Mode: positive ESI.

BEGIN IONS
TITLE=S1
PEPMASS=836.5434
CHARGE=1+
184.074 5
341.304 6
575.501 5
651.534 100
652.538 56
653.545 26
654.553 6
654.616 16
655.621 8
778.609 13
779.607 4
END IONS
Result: Level 3: PS 40:6 | C46H78NO10P | [M+H]+. Eluted at 9.2 min. Collision energy 15.
Peak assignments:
341.304 C21H41O3+
575.501 C37H67O4+

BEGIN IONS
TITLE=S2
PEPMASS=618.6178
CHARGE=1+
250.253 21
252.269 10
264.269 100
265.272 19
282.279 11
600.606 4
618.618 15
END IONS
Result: Level 3: Cer 18:1;O2/23:0 | C41H81NO3 | [M+H-H2O]+. Eluted at 9.7 min. Collision energy 15.
Peak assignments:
250.253 C17H32N+
252.269 C17H34N+
264.269 C18H34N+
282.279 C18H36NO+
600.606 C41H78NO+ (H2O lost)
618.618 C41H80NO2+ precursor

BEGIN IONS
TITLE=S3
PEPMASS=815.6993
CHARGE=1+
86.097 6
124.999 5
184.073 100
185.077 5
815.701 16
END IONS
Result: SM 42:1;O2, C47H95N2O6P, [M+H]+; sphingomyelin by its class-specific fragments. Eluted at 9.8 min. Collision energy 15.
Peak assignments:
86.097 C5H12N+
184.073 C5H15NO4P+
815.701 C47H96N2O6P+ precursor

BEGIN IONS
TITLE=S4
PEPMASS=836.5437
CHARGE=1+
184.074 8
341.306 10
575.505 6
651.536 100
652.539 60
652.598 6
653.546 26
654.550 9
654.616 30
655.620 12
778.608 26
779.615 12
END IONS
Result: Lipid: PS 40:6 (C46H78NO10P, [M+H]+). Eluted at 9.3 min. Collision energy 15.
Peak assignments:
341.306 C21H41O3+
575.505 C37H67O4+

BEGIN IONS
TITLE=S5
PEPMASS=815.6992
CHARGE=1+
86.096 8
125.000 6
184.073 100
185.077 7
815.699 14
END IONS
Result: Fragments are those of a sphingomyelin. Mass fits SM 42:1;O2, C47H95N2O6P, as [M+H]+. Eluted at 8.7 min. Collision energy 15.
Peak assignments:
86.096 C5H12N+
125.000 C2H6O4P+
184.073 C5H15NO4P+
815.699 C47H96N2O6P+ precursor

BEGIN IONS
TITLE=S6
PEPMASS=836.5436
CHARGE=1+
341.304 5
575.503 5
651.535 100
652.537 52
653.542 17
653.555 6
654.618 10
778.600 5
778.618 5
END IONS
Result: phosphatidylserine; PS 40:6; C46H78NO10P; [M+H]+. Eluted at 8.7 min. Collision energy 15.
Peak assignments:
341.304 C21H41O3+
575.503 C37H67O4+
653.555 C43H73O4+ (C3H6NO6P lost)

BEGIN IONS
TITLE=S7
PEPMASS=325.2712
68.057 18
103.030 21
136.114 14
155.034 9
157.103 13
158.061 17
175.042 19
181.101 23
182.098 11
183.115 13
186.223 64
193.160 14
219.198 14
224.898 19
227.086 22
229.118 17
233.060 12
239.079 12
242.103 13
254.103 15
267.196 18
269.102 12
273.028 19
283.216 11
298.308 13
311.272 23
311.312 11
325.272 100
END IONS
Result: No annotation. Eluted at 9.7 min. Collision energy 15.

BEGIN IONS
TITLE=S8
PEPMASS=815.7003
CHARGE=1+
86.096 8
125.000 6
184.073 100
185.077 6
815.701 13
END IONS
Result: Lipid: SM 42:1;O2 (C47H95N2O6P, [M+H]+). Eluted at 9.0 min. Collision energy 15.
Peak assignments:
86.096 C5H12N+
184.073 C5H15NO4P+
815.701 C47H96N2O6P+ precursor

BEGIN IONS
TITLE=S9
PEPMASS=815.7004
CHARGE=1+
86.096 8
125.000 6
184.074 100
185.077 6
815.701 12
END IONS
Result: [M+H]+ of SM 42:1;O2, C47H95N2O6P. (p = 0.93). Eluted at 9.4 min. Collision energy 15.
Peak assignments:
86.096 C5H12N+
125.000 C2H6O4P+
184.074 C5H15NO4P+
815.701 C47H96N2O6P+ precursor

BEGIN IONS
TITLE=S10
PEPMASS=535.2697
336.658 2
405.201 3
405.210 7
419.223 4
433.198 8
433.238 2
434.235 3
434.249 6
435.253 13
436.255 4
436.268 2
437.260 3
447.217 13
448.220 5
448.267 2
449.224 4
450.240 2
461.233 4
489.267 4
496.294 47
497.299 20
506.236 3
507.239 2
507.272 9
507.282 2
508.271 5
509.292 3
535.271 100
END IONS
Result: Unknown. Eluted at 9.7 min. Collision energy 15.

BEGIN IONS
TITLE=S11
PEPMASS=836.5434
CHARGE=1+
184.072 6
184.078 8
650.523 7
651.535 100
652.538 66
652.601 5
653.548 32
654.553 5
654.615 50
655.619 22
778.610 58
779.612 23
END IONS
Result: Lipid: PS 40:6 (C46H78NO10P, [M+H]+). Eluted at 9.6 min. Collision energy 15.

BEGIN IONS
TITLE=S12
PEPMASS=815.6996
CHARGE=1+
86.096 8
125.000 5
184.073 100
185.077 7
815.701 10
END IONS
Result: sphingomyelin; SM 42:1;O2; C47H95N2O6P; [M+H]+. Sum composition; the individual chains are not resolved. Eluted at 8.6 min. Collision energy 15.
Peak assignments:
86.096 C5H12N+
184.073 C5H15NO4P+
815.701 C47H96N2O6P+ precursor

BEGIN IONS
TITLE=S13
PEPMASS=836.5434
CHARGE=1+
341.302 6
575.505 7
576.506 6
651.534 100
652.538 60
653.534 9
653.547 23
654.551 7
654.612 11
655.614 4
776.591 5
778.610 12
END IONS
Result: phosphatidylserine; PS 40:6; C46H78NO10P; [M+H]+. Only the total of carbons and double bonds is known. Eluted at 8.5 min. Collision energy 15.
Peak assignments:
341.302 C21H41O3+
575.505 C37H67O4+
653.534 C39H73O7+ (C7H6NO3P lost)

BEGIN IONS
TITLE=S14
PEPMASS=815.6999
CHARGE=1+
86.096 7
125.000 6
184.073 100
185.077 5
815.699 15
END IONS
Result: [M+H]+ of SM 42:1;O2, C47H95N2O6P. (p = 0.93). Eluted at 9.5 min. Collision energy 15.
Peak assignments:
86.096 C5H12N+
125.000 C2H6O4P+
184.073 C5H15NO4P+
815.699 C47H96N2O6P+ precursor

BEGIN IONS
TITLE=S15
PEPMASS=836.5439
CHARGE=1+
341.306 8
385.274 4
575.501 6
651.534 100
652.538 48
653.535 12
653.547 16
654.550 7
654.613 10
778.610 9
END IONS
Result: phosphatidylserine; PS 40:6; C46H78NO10P; [M+H]+. Eluted at 8.6 min. Collision energy 15.
Peak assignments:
341.306 C21H41O3+
575.501 C37H67O4+
653.535 C39H73O7+ (C7H6NO3P lost)

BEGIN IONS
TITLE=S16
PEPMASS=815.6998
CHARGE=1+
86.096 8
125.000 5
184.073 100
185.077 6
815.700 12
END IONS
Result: Lipid: SM 42:1;O2 (C47H95N2O6P, [M+H]+). Only the total of carbons and double bonds is known. Eluted at 9.1 min. Collision energy 15.
Peak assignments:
86.096 C5H12N+
125.000 C2H6O4P+
184.073 C5H15NO4P+
815.700 C47H96N2O6P+ precursor

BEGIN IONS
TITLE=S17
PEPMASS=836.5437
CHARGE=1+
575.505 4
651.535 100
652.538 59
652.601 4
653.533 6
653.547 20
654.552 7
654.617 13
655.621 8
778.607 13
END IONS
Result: Level 3: PS 40:6 | C46H78NO10P | [M+H]+. Eluted at 9.0 min. Collision energy 15.
Peak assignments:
575.505 C37H67O4+

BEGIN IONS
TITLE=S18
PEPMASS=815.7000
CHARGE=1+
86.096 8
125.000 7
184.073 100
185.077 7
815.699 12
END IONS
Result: [M+H]+ of SM 42:1;O2, C47H95N2O6P. (p = 0.93). Eluted at 8.9 min. Collision energy 15.
Peak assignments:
86.096 C5H12N+
125.000 C2H6O4P+
184.073 C5H15NO4P+
815.699 C47H96N2O6P+ precursor

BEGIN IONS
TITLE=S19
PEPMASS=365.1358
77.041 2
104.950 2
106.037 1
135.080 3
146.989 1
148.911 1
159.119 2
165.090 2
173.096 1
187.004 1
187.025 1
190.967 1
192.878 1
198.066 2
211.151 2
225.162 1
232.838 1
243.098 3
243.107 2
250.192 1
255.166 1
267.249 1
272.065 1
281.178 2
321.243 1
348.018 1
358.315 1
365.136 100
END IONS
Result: No confident match or formula. Eluted at 8.6 min. Collision energy 15.

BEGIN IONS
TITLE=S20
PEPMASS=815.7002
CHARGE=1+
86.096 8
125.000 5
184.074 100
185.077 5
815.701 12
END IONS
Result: SM 42:1;O2, C47H95N2O6P, [M+H]+; sphingomyelin by its class-specific fragments. Eluted at 9.3 min. Collision energy 15.
Peak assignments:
86.096 C5H12N+
125.000 C2H6O4P+
184.074 C5H15NO4P+
815.701 C47H96N2O6P+ precursor

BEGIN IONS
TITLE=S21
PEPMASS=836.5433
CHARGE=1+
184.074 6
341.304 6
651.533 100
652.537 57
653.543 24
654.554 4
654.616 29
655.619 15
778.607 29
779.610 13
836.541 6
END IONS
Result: PS 40:6, C46H78NO10P, [M+H]+; phosphatidylserine by its class-specific fragments. Eluted at 9.5 min. Collision energy 15.
Peak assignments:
341.304 C21H41O3+
836.541 C46H79NO10P+ precursor

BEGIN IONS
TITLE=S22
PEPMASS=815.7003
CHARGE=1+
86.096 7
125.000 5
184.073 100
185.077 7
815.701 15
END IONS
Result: Lipid: SM 42:1;O2 (C47H95N2O6P, [M+H]+). Eluted at 9.7 min. Collision energy 15.
Peak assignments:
86.096 C5H12N+
125.000 C2H6O4P+
184.073 C5H15NO4P+
815.701 C47H96N2O6P+ precursor

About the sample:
Instrument: Waters SYNAPT G2-S
